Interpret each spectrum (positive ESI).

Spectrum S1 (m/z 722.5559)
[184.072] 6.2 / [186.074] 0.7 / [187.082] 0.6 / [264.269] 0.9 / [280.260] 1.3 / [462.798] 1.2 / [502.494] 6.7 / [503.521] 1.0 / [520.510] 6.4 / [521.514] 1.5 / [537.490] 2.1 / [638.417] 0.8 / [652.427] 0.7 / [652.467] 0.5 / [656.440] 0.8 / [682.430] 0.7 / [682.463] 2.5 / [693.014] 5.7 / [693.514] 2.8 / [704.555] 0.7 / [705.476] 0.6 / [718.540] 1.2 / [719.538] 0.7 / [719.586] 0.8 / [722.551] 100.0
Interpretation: Unassigned. tR 343 s.

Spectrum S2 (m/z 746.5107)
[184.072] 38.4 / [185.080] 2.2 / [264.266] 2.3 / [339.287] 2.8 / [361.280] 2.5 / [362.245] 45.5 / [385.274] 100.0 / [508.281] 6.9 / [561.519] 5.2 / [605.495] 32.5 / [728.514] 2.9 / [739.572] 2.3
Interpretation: The ion is C43H73NO7P+. Likely class: Glycerophospholipids. (p = 0.97). tR 364 s.
Peaks:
184.072 = C5H15NO4P+
508.281 = C27H43NO6P+
605.495 = C41H65O3+

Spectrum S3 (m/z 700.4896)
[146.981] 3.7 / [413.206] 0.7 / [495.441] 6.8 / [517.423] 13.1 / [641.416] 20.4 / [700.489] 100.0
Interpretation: [M+Na]+ of PC 28:0, C36H72NO8P; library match, given at the level the spectrum supports. Only the total of carbons and double bonds is known. tR 306 s.
Peaks:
146.981 = C2H5NaO4P+
413.206 = C19H35NaO6P+
641.416 = C33H63NaO8P+
700.489 = C36H72NNaO8P+ precursor

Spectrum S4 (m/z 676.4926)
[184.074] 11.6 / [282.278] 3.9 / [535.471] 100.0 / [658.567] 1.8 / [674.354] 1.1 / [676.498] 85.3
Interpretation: Formula only (level 4): ion C36H71NO8P+; adduct uncertain. tR 351 s.
Peaks:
184.074 = C5H15NO4P+
535.471 = C34H63O4+
676.498 = C36H71NO8P+ precursor

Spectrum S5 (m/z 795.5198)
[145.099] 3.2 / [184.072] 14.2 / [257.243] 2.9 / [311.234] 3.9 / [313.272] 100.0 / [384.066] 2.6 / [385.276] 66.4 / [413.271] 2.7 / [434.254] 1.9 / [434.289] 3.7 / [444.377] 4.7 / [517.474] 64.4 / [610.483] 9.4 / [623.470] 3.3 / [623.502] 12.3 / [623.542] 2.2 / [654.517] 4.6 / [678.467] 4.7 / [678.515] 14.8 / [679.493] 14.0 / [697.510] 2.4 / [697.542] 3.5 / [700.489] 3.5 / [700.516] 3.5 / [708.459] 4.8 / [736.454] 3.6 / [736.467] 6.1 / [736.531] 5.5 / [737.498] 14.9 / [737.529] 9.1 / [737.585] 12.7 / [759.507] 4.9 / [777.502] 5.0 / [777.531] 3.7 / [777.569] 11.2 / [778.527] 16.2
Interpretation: Best ion formula, uncertain: C44H76O10P+. tR 305 s.
Peaks:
184.072 = C9H12O4+•
313.272 = C19H37O3+
385.276 = C25H37O3+
777.502 = C44H74O9P+

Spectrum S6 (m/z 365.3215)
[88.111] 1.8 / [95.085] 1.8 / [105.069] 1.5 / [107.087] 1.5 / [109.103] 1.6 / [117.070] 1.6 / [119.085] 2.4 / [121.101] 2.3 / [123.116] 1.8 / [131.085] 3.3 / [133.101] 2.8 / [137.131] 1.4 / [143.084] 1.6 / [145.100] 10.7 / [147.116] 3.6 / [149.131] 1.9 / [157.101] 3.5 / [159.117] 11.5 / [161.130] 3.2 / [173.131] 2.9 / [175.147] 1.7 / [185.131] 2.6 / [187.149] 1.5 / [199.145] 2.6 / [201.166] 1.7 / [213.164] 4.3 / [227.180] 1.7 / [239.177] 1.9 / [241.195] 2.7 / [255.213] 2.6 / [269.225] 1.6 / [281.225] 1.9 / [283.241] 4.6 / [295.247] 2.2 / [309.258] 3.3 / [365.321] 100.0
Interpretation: The ion is C27H41+. (p = 0.99). tR 294 s.
Chance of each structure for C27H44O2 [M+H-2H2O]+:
CC(C)=CCCC(C)C1CCC2C3C(O)C=C4CC(O)CCC4(C)C3CCC12C (0.09)
cholesta-5,7-dien-3beta,25-diol, CC(CCCC(C)(C)O)C1CCC2C3=CC=C4CC(O)CCC4(C)C3CCC21C (0.04)
none of these (0.87)
Peaks:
95.085 = C7H11+
105.069 = C8H9+
117.070 = C9H9+
119.085 = C9H11+
121.101 = C9H13+
123.116 = C9H15+
131.085 = C10H11+
133.101 = C10H13+
149.131 = C11H17+
157.101 = C12H13+
159.117 = C12H15+
175.147 = C13H19+
185.131 = C14H17+
187.149 = C14H19+
213.164 = C16H21+
227.180 = C17H23+
241.195 = C18H25+
255.213 = C19H27+
269.225 = C20H29+
281.225 = C21H29+
283.241 = C21H31+
309.258 = C23H33+
365.321 = C27H41+ precursor

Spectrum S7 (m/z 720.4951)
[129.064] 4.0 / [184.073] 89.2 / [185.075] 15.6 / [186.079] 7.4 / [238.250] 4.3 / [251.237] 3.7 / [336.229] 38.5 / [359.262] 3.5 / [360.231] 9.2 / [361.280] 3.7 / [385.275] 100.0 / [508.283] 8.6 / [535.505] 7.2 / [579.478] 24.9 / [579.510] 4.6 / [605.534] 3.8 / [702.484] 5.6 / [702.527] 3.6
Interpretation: The ion is C41H71NO7P+. (p = 0.99). tR 354 s.
Peaks:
184.073 = C5H15NO4P+
336.229 = C16H35NO4P+
385.275 = C25H37O3+
508.283 = C27H43NO6P+
535.505 = C35H67O3+
579.478 = C39H63O3+
579.510 = C40H67O2+
702.484 = C41H69NO6P+

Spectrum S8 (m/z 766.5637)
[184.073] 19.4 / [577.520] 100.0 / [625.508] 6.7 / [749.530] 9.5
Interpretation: C40H81NO10P+; most likely C40H77O10P as [M+NH4]+. No structure assigned. Likely class: Glycerophospholipids. (p = 0.94). tR 357 s.
Peaks:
184.073 = C5H15NO4P+
577.520 = C37H69O4+
625.508 = C37H69O7+
749.530 = C40H78O10P+

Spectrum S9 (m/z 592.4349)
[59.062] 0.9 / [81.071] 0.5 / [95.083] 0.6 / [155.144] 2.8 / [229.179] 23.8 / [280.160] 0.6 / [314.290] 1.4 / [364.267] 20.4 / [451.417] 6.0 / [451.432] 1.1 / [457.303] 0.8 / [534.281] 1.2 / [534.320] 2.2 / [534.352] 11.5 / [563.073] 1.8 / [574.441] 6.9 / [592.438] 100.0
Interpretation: Lipid PE O-26:1 (C31H62NO7P, [M+H]+); chains and positions are not fixed. (p = 0.93). tR 302 s.
Peaks:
155.144 = C10H19O+
229.179 = C13H25O3+
451.417 = C29H55O3+
534.352 = C27H53NO7P+
592.438 = C31H63NO7P+ precursor

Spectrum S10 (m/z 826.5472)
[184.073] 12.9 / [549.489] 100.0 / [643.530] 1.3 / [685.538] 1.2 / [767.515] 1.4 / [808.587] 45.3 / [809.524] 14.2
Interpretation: Fragments are those of a phosphatidylinositol. Mass fits PI 32:1, C41H77O13P, as [M+NH4]+. Sum composition; the individual chains are not resolved. tR 308 s.
Peaks:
549.489 = C35H65O4+

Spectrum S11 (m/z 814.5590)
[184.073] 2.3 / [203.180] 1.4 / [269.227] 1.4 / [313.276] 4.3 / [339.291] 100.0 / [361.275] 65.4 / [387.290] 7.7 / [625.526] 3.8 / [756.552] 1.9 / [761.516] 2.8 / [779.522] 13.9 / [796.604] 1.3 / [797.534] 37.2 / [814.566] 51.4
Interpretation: Tentative: BMP 18:1_20:4 (C44H77O10P, [M+NH4]+). tR 318 s.
Peaks:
184.073 = C5H15NO4P+
203.180 = C15H23+
339.291 = C21H39O3+
361.275 = C23H37O3+
387.290 = C25H39O3+
814.566 = C44H81NO10P+ precursor

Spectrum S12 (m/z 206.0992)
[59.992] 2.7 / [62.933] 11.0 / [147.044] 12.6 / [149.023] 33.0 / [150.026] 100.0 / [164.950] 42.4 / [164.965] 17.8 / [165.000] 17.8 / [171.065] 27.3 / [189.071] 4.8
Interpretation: Unknown. tR 273 s.

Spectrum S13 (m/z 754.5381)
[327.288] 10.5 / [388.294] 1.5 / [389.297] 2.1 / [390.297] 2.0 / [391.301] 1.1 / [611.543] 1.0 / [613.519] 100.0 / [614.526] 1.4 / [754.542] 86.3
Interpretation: Fragments are those of a phosphatidylethanolamine. Mass fits PE 37:4, C42H76NO8P, as [M+H]+. Only the total of carbons and double bonds is known. tR 400 s.
Peaks:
327.288 = C20H39O3+
613.519 = C40H69O4+
754.542 = C42H77NO8P+ precursor

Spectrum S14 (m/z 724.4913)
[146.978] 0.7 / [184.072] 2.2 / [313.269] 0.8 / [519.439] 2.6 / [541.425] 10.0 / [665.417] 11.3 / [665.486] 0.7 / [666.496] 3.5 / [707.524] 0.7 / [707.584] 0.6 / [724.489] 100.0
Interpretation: C38H72NNaO8P+; most likely C38H72NO8P as [M+Na]+. No structure assigned. Likely class: Glycerophospholipids. (p = 0.97). tR 287 s.
Peaks:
665.417 = C35H63NaO8P+
665.486 = C37H71NaO6P+
724.489 = C38H72NNaO8P+ precursor

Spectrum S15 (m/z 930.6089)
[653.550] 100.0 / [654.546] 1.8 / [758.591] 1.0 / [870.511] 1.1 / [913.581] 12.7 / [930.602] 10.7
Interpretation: phosphatidylinositol; PI 40:5; C49H85O13P; [M+NH4]+. Sum composition; the individual chains are not resolved. tR 366 s.
Peaks:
913.581 = C49H86O13P+
930.602 = C49H89NO13P+ precursor

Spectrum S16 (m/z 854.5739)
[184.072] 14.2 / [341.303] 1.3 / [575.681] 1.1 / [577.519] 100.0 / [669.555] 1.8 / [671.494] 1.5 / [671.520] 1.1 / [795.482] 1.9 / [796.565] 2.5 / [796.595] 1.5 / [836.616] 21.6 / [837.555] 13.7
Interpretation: Lipid: PI 34:1 (C43H81O13P, [M+NH4]+). Sum composition; the individual chains are not resolved. tR 353 s.
Peaks:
577.519 = C37H69O4+

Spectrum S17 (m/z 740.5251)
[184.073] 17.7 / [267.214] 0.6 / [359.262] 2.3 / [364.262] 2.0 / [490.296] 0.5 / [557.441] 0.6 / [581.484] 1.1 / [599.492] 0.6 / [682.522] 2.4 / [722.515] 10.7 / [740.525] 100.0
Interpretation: Best ion formula, uncertain: C41H75NO8P+. Likely class: Glycerophospholipids. (p = 0.81). tR 307 s.
Peaks:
184.073 = C5H15NO4P+
359.262 = C26H33N+•
722.515 = C41H73NO7P+
740.525 = C41H75NO8P+ precursor

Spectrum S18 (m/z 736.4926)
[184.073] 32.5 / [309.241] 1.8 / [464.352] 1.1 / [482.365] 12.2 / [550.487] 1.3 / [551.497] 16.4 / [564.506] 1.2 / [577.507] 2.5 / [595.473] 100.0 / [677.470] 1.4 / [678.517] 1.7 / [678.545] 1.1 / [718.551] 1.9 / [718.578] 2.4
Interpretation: The ion is C41H71NO8P+. Likely class: Glycerophospholipids. (p = 0.99). tR 335 s.
Peaks:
184.073 = C5H15NO4P+
595.473 = C39H63O4+

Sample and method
Species: Mus musculus
Genotype: RAGE knockout
Treatment: BSA (control)
Method: QTOF positive mode
Material: macrophages
Dataset: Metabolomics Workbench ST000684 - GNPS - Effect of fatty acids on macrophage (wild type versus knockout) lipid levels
Tags: Metabolomics Workbench, ST000684, MS analysis
